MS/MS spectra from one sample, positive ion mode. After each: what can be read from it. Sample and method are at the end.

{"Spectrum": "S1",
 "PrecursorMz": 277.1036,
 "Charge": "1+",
 "peak_list": [[70.0661,15,"C4H8N+"],[81.0341,6],[84.0445,84,"C4H6NO+"],[84.0817,11,"C5H10N+"],[85.0285,32,"C4H5O2+"],[98.9853,15],[102.0561,39],[109.0298,14],[120.0819,4],[126.0233,10],[130.0501,93,"C5H8NO3+ (piece *C(=O)CCC(N)C(=O)O)"],[131.0546,4],[147.0781,6],[148.0607,100,"C5H10NO4+ (piece *NC(CCC(=O)O)C(=O)O)"],[149.0254,14],[149.0657,5],[168.0669,5],[197.9547,14],[214.0743,10],[215.9649,5],[260.0787,11],[277.1044,76,"precursor"]]}
Interpretation: Neutral formula C10H16N2O7 ([M+H]+); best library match .gamma.-Glutamyl-L-glutamic Acid, SMILES NC(CCC(=O)NC(CCC(=O)O)C(=O)O)C(=O)O. Elutes at 43 s.

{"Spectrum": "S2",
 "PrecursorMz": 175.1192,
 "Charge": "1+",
 "peak_list": [[56.9652,7],[60.0561,68],[70.0655,94,"C4H8N+"],[72.0811,9,"C4H10N+"],[84.0445,7],[85.0285,7],[95.0128,20],[112.0874,7,"C5H10N3+"],[113.0711,26,"C5H9N2O+"],[115.0868,10,"C5H11N2O+"],[116.0708,70,"C5H10NO2+"],[125.0028,17],[128.9509,7],[130.0976,23,"C5H12N3O+"],[146.9618,8],[149.0122,25],[151.9377,20],[158.0925,26,"C6H12N3O2+"],[159.0482,6],[159.0765,45],[167.0231,10],[175.1193,100,"precursor"]]}
Interpretation: [M+H]+ of C6H14N4O2. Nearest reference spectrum Arginine, N=C(N)NCCCC(N)C(=O)O; the fit is partial, so an isomer is as likely. Elutes at 47 s.

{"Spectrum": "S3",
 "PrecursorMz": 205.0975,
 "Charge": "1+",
 "peak_list": [[60.0812,1],[84.0444,2],[85.0285,6],[86.0966,1],[100.0216,2],[116.0528,1],[118.0653,7,"C8H8N+"],[132.0811,4,"C9H10N+"],[142.0322,1],[144.0810,11,"C10H10N+"],[145.0845,2],[146.0286,2],[146.0603,75,"C9H8NO+"],[146.9819,5],[147.0637,8],[159.0916,8,"C10H11N2+"],[170.0601,3,"C11H8NO+"],[181.9794,6],[188.0709,100,"C11H10NO2+"],[189.0742,15],[199.9903,13],[205.0978,1,"precursor"]]}
Interpretation: [M+H]+, C11H12N2O2, NC(Cc1c[nH]c2ccccc12)C(=O)O, Tryptophan [level 2] Alternative with the same formula: O=C(O)CNCc1c[nH]c2ccccc12. Elutes at 53 s.

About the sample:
Organism: Mus musculus
Acquired on: Q-Exactive
Preparation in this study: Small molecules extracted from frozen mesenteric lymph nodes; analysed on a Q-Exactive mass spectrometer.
Sample: medium: high-fat diet; treatment: room air control; material: mesenteric lymph node; latitude and longitude as deposited: 32.84 N, 117.26 W; genotype: LDLR knockout; time: 6 weeks
Study: Mouse Mesenteric Lymph Node Metabolites
